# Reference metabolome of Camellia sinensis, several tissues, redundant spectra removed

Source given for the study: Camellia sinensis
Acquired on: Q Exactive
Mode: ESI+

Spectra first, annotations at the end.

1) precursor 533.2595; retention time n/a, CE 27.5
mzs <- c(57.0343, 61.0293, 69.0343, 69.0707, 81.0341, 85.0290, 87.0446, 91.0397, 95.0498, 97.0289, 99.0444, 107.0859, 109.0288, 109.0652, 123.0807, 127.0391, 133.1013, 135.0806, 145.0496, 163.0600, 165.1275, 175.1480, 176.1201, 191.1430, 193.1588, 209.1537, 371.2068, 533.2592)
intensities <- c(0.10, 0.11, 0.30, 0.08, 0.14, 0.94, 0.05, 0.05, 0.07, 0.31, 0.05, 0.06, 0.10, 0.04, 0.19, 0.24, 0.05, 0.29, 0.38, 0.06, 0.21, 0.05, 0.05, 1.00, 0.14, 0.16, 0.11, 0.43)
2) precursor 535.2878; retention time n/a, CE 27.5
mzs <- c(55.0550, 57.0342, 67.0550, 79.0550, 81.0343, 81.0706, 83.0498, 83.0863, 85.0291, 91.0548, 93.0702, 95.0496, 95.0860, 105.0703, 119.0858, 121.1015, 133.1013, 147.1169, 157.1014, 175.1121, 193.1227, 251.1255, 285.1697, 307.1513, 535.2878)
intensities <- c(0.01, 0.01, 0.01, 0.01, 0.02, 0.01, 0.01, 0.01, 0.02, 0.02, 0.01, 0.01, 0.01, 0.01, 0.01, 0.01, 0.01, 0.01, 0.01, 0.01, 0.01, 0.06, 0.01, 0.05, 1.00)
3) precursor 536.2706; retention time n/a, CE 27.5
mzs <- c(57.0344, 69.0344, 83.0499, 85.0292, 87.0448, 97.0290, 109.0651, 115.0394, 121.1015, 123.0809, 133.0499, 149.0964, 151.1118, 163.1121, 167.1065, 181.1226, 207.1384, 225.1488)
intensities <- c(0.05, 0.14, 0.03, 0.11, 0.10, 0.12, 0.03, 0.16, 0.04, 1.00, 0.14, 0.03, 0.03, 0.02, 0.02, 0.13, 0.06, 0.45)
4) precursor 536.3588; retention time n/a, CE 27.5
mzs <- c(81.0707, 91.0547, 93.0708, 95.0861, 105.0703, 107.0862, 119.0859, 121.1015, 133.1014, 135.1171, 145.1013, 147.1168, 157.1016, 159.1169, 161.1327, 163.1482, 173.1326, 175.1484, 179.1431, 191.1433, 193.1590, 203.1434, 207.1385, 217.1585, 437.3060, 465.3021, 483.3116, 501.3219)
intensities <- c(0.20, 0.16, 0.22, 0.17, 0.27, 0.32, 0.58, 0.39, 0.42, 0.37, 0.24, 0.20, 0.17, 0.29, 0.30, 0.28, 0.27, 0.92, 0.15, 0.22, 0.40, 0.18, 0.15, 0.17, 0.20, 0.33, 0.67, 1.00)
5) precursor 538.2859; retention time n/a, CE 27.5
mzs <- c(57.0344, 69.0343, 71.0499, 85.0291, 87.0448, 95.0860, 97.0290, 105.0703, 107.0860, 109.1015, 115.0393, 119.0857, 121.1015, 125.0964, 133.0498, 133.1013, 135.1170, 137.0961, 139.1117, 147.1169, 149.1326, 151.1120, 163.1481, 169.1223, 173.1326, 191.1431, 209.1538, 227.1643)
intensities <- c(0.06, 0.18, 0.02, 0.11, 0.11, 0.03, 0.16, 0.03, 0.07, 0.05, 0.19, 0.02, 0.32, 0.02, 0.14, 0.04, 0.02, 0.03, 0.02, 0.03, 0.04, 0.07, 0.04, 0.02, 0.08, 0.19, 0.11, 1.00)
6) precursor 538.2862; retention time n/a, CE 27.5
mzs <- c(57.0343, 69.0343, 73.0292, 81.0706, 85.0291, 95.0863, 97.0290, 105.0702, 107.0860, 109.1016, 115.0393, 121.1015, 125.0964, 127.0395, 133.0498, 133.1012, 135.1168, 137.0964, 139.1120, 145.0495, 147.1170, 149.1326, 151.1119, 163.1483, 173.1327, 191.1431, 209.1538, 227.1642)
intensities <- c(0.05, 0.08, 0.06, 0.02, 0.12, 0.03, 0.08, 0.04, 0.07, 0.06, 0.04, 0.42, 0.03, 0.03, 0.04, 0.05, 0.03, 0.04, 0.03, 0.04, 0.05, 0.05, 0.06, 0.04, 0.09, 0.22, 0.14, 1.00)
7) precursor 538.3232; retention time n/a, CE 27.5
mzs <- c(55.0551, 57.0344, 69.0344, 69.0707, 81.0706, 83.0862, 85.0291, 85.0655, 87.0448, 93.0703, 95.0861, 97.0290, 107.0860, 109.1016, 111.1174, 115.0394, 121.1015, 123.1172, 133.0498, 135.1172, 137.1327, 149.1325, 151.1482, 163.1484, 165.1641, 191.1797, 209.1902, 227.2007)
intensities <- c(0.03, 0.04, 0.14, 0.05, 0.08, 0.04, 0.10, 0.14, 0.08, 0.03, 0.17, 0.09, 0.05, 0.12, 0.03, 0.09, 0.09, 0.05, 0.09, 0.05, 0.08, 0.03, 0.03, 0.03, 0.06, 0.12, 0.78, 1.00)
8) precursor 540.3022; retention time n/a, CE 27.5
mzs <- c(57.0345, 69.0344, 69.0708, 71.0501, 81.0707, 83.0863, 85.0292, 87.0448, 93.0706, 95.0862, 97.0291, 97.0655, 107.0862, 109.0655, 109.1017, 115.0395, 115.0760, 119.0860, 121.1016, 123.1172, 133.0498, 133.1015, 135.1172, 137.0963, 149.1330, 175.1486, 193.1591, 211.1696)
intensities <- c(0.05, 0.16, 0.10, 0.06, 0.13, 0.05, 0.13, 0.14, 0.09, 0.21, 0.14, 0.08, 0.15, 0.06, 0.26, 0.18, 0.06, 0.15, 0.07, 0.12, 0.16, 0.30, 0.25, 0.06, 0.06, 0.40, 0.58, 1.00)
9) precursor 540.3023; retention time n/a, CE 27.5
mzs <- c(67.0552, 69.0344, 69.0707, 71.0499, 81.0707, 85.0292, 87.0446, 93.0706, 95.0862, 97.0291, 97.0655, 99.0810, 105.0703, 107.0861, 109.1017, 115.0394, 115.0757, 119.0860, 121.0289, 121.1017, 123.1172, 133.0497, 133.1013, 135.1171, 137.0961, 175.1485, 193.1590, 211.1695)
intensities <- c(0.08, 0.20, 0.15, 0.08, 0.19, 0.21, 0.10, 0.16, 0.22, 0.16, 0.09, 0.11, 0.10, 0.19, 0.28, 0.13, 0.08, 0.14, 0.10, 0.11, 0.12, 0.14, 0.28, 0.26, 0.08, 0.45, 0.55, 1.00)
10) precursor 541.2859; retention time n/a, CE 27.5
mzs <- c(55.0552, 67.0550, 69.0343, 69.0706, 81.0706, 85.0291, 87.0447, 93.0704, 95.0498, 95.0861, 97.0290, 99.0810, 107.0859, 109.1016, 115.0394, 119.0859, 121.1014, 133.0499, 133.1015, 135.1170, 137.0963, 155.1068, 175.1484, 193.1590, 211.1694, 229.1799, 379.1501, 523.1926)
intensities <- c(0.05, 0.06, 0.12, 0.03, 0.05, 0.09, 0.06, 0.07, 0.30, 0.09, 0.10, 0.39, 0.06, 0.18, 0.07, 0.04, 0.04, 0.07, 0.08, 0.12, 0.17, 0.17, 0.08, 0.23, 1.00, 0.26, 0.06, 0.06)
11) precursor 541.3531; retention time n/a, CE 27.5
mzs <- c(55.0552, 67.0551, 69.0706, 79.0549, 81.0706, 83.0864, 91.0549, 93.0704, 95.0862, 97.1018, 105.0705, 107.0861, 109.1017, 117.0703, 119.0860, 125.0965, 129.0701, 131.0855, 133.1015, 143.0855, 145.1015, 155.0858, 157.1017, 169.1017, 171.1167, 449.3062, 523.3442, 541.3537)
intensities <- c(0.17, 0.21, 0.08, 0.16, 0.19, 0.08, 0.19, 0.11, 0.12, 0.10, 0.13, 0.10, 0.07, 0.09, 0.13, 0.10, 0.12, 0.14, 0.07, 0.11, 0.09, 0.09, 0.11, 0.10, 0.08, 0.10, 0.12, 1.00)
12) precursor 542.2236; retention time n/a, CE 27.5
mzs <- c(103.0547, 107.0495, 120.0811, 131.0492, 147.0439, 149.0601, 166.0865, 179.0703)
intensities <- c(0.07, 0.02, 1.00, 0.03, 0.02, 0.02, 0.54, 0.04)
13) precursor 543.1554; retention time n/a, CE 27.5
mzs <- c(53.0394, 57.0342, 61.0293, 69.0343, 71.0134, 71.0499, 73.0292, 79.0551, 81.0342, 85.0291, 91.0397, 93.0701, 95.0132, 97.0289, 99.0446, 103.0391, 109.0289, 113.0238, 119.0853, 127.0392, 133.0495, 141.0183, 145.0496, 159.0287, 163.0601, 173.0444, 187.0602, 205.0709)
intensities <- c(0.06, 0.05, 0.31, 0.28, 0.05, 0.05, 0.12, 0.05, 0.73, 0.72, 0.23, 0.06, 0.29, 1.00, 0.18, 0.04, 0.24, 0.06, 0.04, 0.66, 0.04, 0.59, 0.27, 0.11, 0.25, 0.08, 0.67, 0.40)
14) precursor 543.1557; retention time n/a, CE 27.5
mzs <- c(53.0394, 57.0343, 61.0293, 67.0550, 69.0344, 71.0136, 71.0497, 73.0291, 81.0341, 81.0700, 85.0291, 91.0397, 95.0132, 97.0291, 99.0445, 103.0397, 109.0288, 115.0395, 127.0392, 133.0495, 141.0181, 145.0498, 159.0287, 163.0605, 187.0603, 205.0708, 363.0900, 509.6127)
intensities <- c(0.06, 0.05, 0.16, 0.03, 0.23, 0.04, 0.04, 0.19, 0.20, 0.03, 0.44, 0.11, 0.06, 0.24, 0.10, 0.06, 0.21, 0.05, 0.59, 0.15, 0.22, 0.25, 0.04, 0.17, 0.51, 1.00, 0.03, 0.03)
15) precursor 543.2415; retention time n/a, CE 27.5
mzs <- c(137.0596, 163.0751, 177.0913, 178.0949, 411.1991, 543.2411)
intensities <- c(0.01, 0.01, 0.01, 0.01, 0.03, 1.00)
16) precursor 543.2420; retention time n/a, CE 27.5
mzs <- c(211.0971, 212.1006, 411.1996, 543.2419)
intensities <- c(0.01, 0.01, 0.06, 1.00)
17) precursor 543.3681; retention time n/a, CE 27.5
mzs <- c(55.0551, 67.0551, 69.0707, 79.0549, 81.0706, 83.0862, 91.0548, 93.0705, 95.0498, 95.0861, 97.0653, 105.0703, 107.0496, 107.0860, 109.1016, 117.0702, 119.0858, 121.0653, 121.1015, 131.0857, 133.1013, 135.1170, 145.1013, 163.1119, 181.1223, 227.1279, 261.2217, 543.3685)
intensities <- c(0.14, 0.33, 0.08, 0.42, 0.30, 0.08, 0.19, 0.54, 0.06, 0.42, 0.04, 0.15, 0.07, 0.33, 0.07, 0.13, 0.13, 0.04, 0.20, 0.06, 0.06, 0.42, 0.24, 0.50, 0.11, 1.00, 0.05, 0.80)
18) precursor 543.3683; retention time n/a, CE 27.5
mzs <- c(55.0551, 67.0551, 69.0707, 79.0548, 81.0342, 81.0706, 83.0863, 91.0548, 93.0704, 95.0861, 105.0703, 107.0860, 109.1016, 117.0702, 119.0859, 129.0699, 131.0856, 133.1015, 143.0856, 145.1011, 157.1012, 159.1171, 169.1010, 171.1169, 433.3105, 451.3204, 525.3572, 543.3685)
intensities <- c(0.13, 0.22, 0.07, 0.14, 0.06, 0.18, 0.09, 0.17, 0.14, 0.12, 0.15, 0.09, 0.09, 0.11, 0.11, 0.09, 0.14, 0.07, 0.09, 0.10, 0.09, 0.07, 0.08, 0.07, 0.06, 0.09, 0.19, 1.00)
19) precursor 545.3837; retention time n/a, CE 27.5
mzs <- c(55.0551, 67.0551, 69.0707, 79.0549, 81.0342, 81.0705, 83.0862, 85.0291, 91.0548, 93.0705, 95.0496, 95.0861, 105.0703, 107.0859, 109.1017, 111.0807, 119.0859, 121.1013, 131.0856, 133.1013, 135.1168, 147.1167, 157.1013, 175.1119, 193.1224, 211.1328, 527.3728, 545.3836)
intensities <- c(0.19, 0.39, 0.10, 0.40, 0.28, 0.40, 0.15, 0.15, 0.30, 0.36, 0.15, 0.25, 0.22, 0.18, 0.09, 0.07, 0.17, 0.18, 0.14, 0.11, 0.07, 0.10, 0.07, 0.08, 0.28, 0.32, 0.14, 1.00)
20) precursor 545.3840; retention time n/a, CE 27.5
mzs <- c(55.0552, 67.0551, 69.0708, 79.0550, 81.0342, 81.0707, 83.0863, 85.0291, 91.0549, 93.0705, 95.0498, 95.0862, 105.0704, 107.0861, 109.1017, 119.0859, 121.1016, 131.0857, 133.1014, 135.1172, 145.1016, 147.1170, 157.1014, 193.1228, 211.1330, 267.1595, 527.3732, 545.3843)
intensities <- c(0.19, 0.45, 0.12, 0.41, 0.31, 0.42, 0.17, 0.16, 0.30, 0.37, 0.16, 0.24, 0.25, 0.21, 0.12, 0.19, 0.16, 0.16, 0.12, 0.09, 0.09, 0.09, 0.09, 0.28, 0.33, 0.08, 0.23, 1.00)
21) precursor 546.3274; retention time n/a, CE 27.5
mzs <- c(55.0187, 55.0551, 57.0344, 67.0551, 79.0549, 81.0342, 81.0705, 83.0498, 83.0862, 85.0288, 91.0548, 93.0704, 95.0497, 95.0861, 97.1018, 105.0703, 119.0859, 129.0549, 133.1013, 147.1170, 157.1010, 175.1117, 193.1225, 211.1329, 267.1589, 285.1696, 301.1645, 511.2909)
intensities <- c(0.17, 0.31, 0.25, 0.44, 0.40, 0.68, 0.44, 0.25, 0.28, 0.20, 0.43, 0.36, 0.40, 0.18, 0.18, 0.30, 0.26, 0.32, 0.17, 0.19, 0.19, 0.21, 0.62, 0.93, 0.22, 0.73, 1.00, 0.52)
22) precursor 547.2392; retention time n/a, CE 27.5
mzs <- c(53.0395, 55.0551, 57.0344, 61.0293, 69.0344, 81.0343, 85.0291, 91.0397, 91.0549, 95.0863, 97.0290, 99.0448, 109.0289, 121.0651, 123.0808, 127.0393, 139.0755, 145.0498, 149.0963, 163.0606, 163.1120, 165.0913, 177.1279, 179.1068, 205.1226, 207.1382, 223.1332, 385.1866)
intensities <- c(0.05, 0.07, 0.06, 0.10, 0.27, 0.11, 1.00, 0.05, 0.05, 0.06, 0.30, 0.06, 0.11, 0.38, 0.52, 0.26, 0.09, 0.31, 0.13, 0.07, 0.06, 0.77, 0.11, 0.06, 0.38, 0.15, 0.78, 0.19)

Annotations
1 (533.2595): The ion is C25H41O12+.
Assigned peaks: 533.2592 = C25H41O12+ precursor; 371.2068 = C19H31O7+; 209.1537 = C13H21O2+; 193.1588 = C13H21O+; 191.1430 = C13H19O+; 175.1480 = C13H19+; 165.1275 = C11H17O+; 163.0600 = C6H11O5+; 145.0496 = C6H9O4+; 135.0806 = C9H11O+; 133.1013 = C10H13+; 127.0391 = C6H7O3+; 123.0807 = C8H11O+; 109.0652 = C7H9O+; 109.0288 = C6H5O2+; 107.0859 = C8H11+; 99.0444 = C5H7O2+; 97.0289 = C5H5O2+; 95.0498 = C6H7O+; 91.0397 = C3H7O3+; 87.0446 = C4H7O2+; 85.0290 = C4H5O2+; 81.0341 = C5H5O+; 69.0707 = C5H9+; 69.0343 = C4H5O+; 61.0293 = C2H5O2+; 57.0343 = C3H5O+
2 (535.2878): C27H44NaO9+; most likely C27H44O9 as [M+Na]+. No structure assigned.
Assigned peaks: 535.2878 = C27H44NaO9+ precursor; 307.1513 = C15H24NaO5+; 285.1697 = C15H25O5+; 251.1255 = C12H20NaO4+; 193.1227 = C12H17O2+; 175.1121 = C12H15O+; 157.1014 = C12H13+; 147.1169 = C11H15+; 133.1013 = C10H13+; 121.1015 = C9H13+; 119.0858 = C9H11+; 105.0703 = C8H9+; 95.0860 = C7H11+; 95.0496 = C6H7O+; 93.0702 = C7H9+; 91.0548 = C7H7+; 85.0291 = C4H5O2+; 83.0863 = C6H11+; 83.0498 = C5H7O+; 81.0706 = C6H9+; 81.0343 = C5H5O+; 79.0550 = C6H7+; 67.0550 = C5H7+; 57.0342 = C3H5O+; 55.0550 = C4H7+
3 (536.2706): C24H42NO12+; most likely C24H38O12 as [M+NH4]+. No structure assigned.
Assigned peaks: 225.1488 = C13H21O3+; 207.1384 = C13H19O2+; 181.1226 = C11H17O2+; 133.0499 = C5H9O4+; 123.0809 = C8H11O+; 115.0394 = C5H7O3+; 97.0290 = C5H5O2+; 87.0448 = C4H7O2+; 85.0292 = C4H5O2+; 69.0344 = C4H5O+; 57.0344 = C3H5O+
4 (536.3588): The ion is C30H50NO7+.
Assigned peaks: 501.3219 = C30H45O6+; 483.3116 = C30H43O5+; 465.3021 = C30H41O4+; 437.3060 = C29H41O3+; 217.1585 = C15H21O+; 207.1385 = C13H19O2+; 203.1434 = C14H19O+; 193.1590 = C13H21O+; 191.1433 = C13H19O+; 179.1431 = C12H19O+; 175.1484 = C13H19+; 173.1326 = C13H17+; 163.1482 = C12H19+; 161.1327 = C12H17+; 159.1169 = C12H15+; 157.1016 = C12H13+; 147.1168 = C11H15+; 145.1013 = C11H13+; 135.1171 = C10H15+; 133.1014 = C10H13+; 121.1015 = C9H13+; 119.0859 = C9H11+; 107.0862 = C8H11+; 105.0703 = C8H9+; 95.0861 = C7H11+; 93.0708 = C7H9+; 91.0547 = C7H7+; 81.0707 = C6H9+
5 (538.2859): C24H44NO12+; most likely C24H40O12 as [M+NH4]+. No structure assigned.
Assigned peaks: 227.1643 = C13H23O3+; 209.1538 = C13H21O2+; 191.1431 = C13H19O+; 173.1326 = C13H17+; 151.1120 = C10H15O+; 149.1326 = C11H17+; 133.1013 = C10H13+; 133.0498 = C5H9O4+; 121.1015 = C9H13+; 115.0393 = C5H7O3+; 109.1015 = C8H13+; 107.0860 = C8H11+; 97.0290 = C5H5O2+; 87.0448 = C4H7O2+; 85.0291 = C4H5O2+; 69.0343 = C4H5O+; 57.0344 = C3H5O+
6 (538.2862): C24H44NO12+; most likely C24H40O12 as [M+NH4]+. No structure assigned.
Assigned peaks: 227.1642 = C13H23O3+; 209.1538 = C13H21O2+; 191.1431 = C13H19O+; 173.1327 = C13H17+; 163.1483 = C12H19+; 151.1119 = C10H15O+; 149.1326 = C11H17+; 147.1170 = C11H15+; 137.0964 = C9H13O+; 133.1012 = C10H13+; 133.0498 = C5H9O4+; 121.1015 = C9H13+; 109.1016 = C8H13+; 107.0860 = C8H11+; 97.0290 = C5H5O2+; 85.0291 = C4H5O2+; 73.0292 = C3H5O2+; 69.0343 = C4H5O+; 57.0343 = C3H5O+
7 (538.3232): Level 3: related to the [M+NH4]+ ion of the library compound, CC1CCC2(O1)C(C)(C)CC(OC1OC(COC3OCC(O)(CO)C3O)C(O)C(O)C1O)CC2(C)O, with +CH2 -O (-1.9793 Da). So [M+NH4]+ of C25H44O11. Treat the relationship as a lead only.
Assigned peaks: 227.2007 = C14H27O2+; 209.1902 = C14H25O+; 191.1797 = C14H23+; 151.1482 = C11H19+; 135.1172 = C10H15+; 133.0498 = C5H9O4+; 123.1172 = C9H15+; 121.1015 = C9H13+; 115.0394 = C5H7O3+; 109.1016 = C8H13+; 107.0860 = C8H11+; 97.0290 = C5H5O2+; 95.0861 = C7H11+; 93.0703 = C7H9+; 87.0448 = C4H7O2+; 85.0655 = C5H9O+; 85.0291 = C4H5O2+; 83.0862 = C6H11+; 81.0706 = C6H9+; 69.0707 = C5H9+; 69.0344 = C4H5O+; 57.0344 = C3H5O+; 55.0551 = C4H7+
8 (540.3022): C24H46NO12+; most likely C24H42O12 as [M+NH4]+. No structure assigned.
Assigned peaks: 211.1696 = C13H23O2+; 193.1591 = C13H21O+; 175.1486 = C13H19+; 149.1330 = C11H17+; 137.0963 = C9H13O+; 135.1172 = C10H15+; 133.1015 = C10H13+; 133.0498 = C5H9O4+; 123.1172 = C9H15+; 121.1016 = C9H13+; 119.0860 = C9H11+; 115.0760 = C6H11O2+; 115.0395 = C5H7O3+; 109.1017 = C8H13+; 109.0655 = C7H9O+; 107.0862 = C8H11+; 97.0655 = C6H9O+; 97.0291 = C5H5O2+; 95.0862 = C7H11+; 93.0706 = C7H9+; 87.0448 = C4H7O2+; 85.0292 = C4H5O2+; 83.0863 = C6H11+; 81.0707 = C6H9+; 71.0501 = C4H7O+; 69.0708 = C5H9+; 69.0344 = C4H5O+; 57.0345 = C3H5O+
9 (540.3023): C24H46NO12+; most likely C24H42O12 as [M+NH4]+. No structure assigned.
Assigned peaks: 211.1695 = C13H23O2+; 193.1590 = C13H21O+; 175.1485 = C13H19+; 137.0961 = C9H13O+; 135.1171 = C10H15+; 133.1013 = C10H13+; 133.0497 = C5H9O4+; 123.1172 = C9H15+; 121.1017 = C9H13+; 121.0289 = C7H5O2+; 119.0860 = C9H11+; 115.0757 = C6H11O2+; 115.0394 = C5H7O3+; 109.1017 = C8H13+; 107.0861 = C8H11+; 105.0703 = C8H9+; 99.0810 = C6H11O+; 97.0655 = C6H9O+; 97.0291 = C5H5O2+; 95.0862 = C7H11+; 93.0706 = C7H9+; 87.0446 = C4H7O2+; 85.0292 = C4H5O2+; 81.0707 = C6H9+; 71.0499 = C4H7O+; 69.0707 = C5H9+; 69.0344 = C4H5O+; 67.0552 = C5H7+
10 (541.2859): C24H45O13+; most likely C24H44O13 as [M+H]+. No structure assigned.
Assigned peaks: 229.1799 = C13H25O3+; 211.1694 = C13H23O2+; 193.1590 = C13H21O+; 175.1484 = C13H19+; 155.1068 = C9H15O2+; 137.0963 = C9H13O+; 135.1170 = C10H15+; 133.1015 = C10H13+; 133.0499 = C5H9O4+; 115.0394 = C5H7O3+; 109.1016 = C8H13+; 107.0859 = C8H11+; 99.0810 = C6H11O+; 97.0290 = C5H5O2+; 95.0861 = C7H11+; 95.0498 = C6H7O+; 93.0704 = C7H9+; 87.0447 = C4H7O2+; 85.0291 = C4H5O2+; 81.0706 = C6H9+; 69.0343 = C4H5O+; 67.0550 = C5H7+; 55.0552 = C4H7+
11 (541.3531): The ion is C33H49O6+.
Assigned peaks: 541.3537 = C33H49O6+ precursor; 523.3442 = C33H47O5+; 449.3062 = C30H41O3+; 171.1167 = C13H15+; 169.1017 = C13H13+; 157.1017 = C12H13+; 155.0858 = C12H11+; 145.1015 = C11H13+; 143.0855 = C11H11+; 133.1015 = C10H13+; 131.0855 = C10H11+; 129.0701 = C10H9+; 125.0965 = C8H13O+; 119.0860 = C9H11+; 117.0703 = C9H9+; 109.1017 = C8H13+; 107.0861 = C8H11+; 105.0705 = C8H9+; 97.1018 = C7H13+; 95.0862 = C7H11+; 93.0704 = C7H9+; 91.0549 = C7H7+; 83.0864 = C6H11+; 81.0706 = C6H9+; 79.0549 = C6H7+; 69.0706 = C5H9+; 67.0551 = C5H7+; 55.0552 = C4H7+
12 (542.2236): Best ion formula, uncertain: C25H36NO12+.
Assigned peaks: 166.0865 = C9H12NO2+; 120.0811 = C8H10N+; 103.0547 = C8H7+
13 (543.1554): The ion is C20H31O17+. Likely class: Organooxygen compounds.
Assigned peaks: 205.0709 = C8H13O6+; 187.0602 = C8H11O5+; 173.0444 = C7H9O5+; 163.0601 = C6H11O5+; 159.0287 = C6H7O5+; 145.0496 = C6H9O4+; 141.0183 = C6H5O4+; 133.0495 = C5H9O4+; 127.0392 = C6H7O3+; 113.0238 = C5H5O3+; 109.0289 = C6H5O2+; 99.0446 = C5H7O2+; 97.0289 = C5H5O2+; 95.0132 = C5H3O2+; 93.0701 = C7H9+; 91.0397 = C3H7O3+; 85.0291 = C4H5O2+; 81.0342 = C5H5O+; 79.0551 = C6H7+; 73.0292 = C3H5O2+; 71.0499 = C4H7O+; 71.0134 = C3H3O2+; 69.0343 = C4H5O+; 61.0293 = C2H5O2+; 57.0342 = C3H5O+; 53.0394 = C4H5+
14 (543.1557): The ion is C20H31O17+. Likely class: Organooxygen compounds.
Assigned peaks: 205.0708 = C8H13O6+; 187.0603 = C8H11O5+; 163.0605 = C6H11O5+; 159.0287 = C6H7O5+; 145.0498 = C6H9O4+; 141.0181 = C6H5O4+; 133.0495 = C5H9O4+; 127.0392 = C6H7O3+; 115.0395 = C5H7O3+; 109.0288 = C6H5O2+; 103.0397 = C4H7O3+; 99.0445 = C5H7O2+; 97.0291 = C5H5O2+; 95.0132 = C5H3O2+; 91.0397 = C3H7O3+; 85.0291 = C4H5O2+; 81.0341 = C5H5O+; 73.0291 = C3H5O2+; 71.0497 = C4H7O+; 69.0344 = C4H5O+; 61.0293 = C2H5O2+; 57.0343 = C3H5O+; 53.0394 = C4H5+
15 (543.2415): The ion is C24H40NaO12+.
Assigned peaks: 543.2411 = C24H40NaO12+ precursor; 411.1991 = C19H32NaO8+; 177.0913 = C11H13O2+; 163.0751 = C10H11O2+; 137.0596 = C8H9O2+
16 (543.2420): The ion is C24H40NaO12+.
Assigned peaks: 543.2419 = C24H40NaO12+ precursor; 411.1996 = C19H32NaO8+; 211.0971 = C11H15O4+
17 (543.3681): The ion is C33H51O6+.
Assigned peaks: 543.3685 = C33H51O6+ precursor; 261.2217 = C18H29O+; 227.1279 = C12H19O4+; 181.1223 = C11H17O2+; 163.1119 = C11H15O+; 145.1013 = C11H13+; 135.1170 = C10H15+; 133.1013 = C10H13+; 131.0857 = C10H11+; 121.1015 = C9H13+; 121.0653 = C8H9O+; 119.0858 = C9H11+; 117.0702 = C9H9+; 109.1016 = C8H13+; 107.0860 = C8H11+; 107.0496 = C7H7O+; 105.0703 = C8H9+; 97.0653 = C6H9O+; 95.0861 = C7H11+; 95.0498 = C6H7O+; 93.0705 = C7H9+; 91.0548 = C7H7+; 83.0862 = C6H11+; 81.0706 = C6H9+; 79.0549 = C6H7+; 69.0707 = C5H9+; 67.0551 = C5H7+; 55.0551 = C4H7+
18 (543.3683): The ion is C33H51O6+.
Assigned peaks: 543.3685 = C33H51O6+ precursor; 525.3572 = C33H49O5+; 451.3204 = C30H43O3+; 433.3105 = C30H41O2+; 171.1169 = C13H15+; 169.1010 = C13H13+; 159.1171 = C12H15+; 157.1012 = C12H13+; 145.1011 = C11H13+; 143.0856 = C11H11+; 133.1015 = C10H13+; 131.0856 = C10H11+; 129.0699 = C10H9+; 119.0859 = C9H11+; 117.0702 = C9H9+; 109.1016 = C8H13+; 107.0860 = C8H11+; 105.0703 = C8H9+; 95.0861 = C7H11+; 93.0704 = C7H9+; 91.0548 = C7H7+; 83.0863 = C6H11+; 81.0706 = C6H9+; 81.0342 = C5H5O+; 79.0548 = C6H7+; 69.0707 = C5H9+; 67.0551 = C5H7+; 55.0551 = C4H7+
19 (545.3837): The ion is C33H53O6+.
Assigned peaks: 545.3836 = C33H53O6+ precursor; 527.3728 = C33H51O5+; 211.1328 = C12H19O3+; 193.1224 = C12H17O2+; 175.1119 = C12H15O+; 157.1013 = C12H13+; 147.1167 = C11H15+; 135.1168 = C10H15+; 133.1013 = C10H13+; 131.0856 = C10H11+; 121.1013 = C9H13+; 119.0859 = C9H11+; 111.0807 = C7H11O+; 109.1017 = C8H13+; 107.0859 = C8H11+; 105.0703 = C8H9+; 95.0861 = C7H11+; 95.0496 = C6H7O+; 93.0705 = C7H9+; 91.0548 = C7H7+; 85.0291 = C4H5O2+; 83.0862 = C6H11+; 81.0705 = C6H9+; 81.0342 = C5H5O+; 79.0549 = C6H7+; 69.0707 = C5H9+; 67.0551 = C5H7+; 55.0551 = C4H7+
20 (545.3840): The ion is C33H53O6+.
Assigned peaks: 545.3843 = C33H53O6+ precursor; 527.3732 = C33H51O5+; 267.1595 = C15H23O4+; 211.1330 = C12H19O3+; 193.1228 = C12H17O2+; 157.1014 = C12H13+; 147.1170 = C11H15+; 145.1016 = C11H13+; 135.1172 = C10H15+; 133.1014 = C10H13+; 131.0857 = C10H11+; 121.1016 = C9H13+; 119.0859 = C9H11+; 109.1017 = C8H13+; 107.0861 = C8H11+; 105.0704 = C8H9+; 95.0862 = C7H11+; 95.0498 = C6H7O+; 93.0705 = C7H9+; 91.0549 = C7H7+; 85.0291 = C4H5O2+; 83.0863 = C6H11+; 81.0707 = C6H9+; 81.0342 = C5H5O+; 79.0550 = C6H7+; 69.0708 = C5H9+; 67.0551 = C5H7+; 55.0552 = C4H7+
21 (546.3274): C27H48NO10+; most likely C27H44O10 as [M+NH4]+. No structure assigned.
Assigned peaks: 511.2909 = C27H43O9+; 301.1645 = C15H25O6+; 285.1696 = C15H25O5+; 267.1589 = C15H23O4+; 211.1329 = C12H19O3+; 193.1225 = C12H17O2+; 175.1117 = C12H15O+; 157.1010 = C12H13+; 147.1170 = C11H15+; 133.1013 = C10H13+; 129.0549 = C6H9O3+; 119.0859 = C9H11+; 105.0703 = C8H9+; 97.1018 = C7H13+; 95.0861 = C7H11+; 95.0497 = C6H7O+; 93.0704 = C7H9+; 91.0548 = C7H7+; 85.0288 = C4H5O2+; 83.0862 = C6H11+; 83.0498 = C5H7O+; 81.0705 = C6H9+; 81.0342 = C5H5O+; 79.0549 = C6H7+; 67.0551 = C5H7+; 57.0344 = C3H5O+; 55.0551 = C4H7+; 55.0187 = C3H3O+
22 (547.2392): The ion is C25H39O13+.
Assigned peaks: 385.1866 = C19H29O8+; 223.1332 = C13H19O3+; 207.1382 = C13H19O2+; 205.1226 = C13H17O2+; 179.1068 = C11H15O2+; 177.1279 = C12H17O+; 165.0913 = C10H13O2+; 163.1120 = C11H15O+; 163.0606 = C6H11O5+; 149.0963 = C10H13O+; 145.0498 = C6H9O4+; 139.0755 = C8H11O2+; 127.0393 = C6H7O3+; 123.0808 = C8H11O+; 121.0651 = C8H9O+; 109.0289 = C6H5O2+; 99.0448 = C5H7O2+; 97.0290 = C5H5O2+; 95.0863 = C7H11+; 91.0549 = C7H7+; 91.0397 = C3H7O3+; 85.0291 = C4H5O2+; 81.0343 = C5H5O+; 69.0344 = C4H5O+; 61.0293 = C2H5O2+; 57.0344 = C3H5O+; 55.0551 = C4H7+; 53.0395 = C4H5+
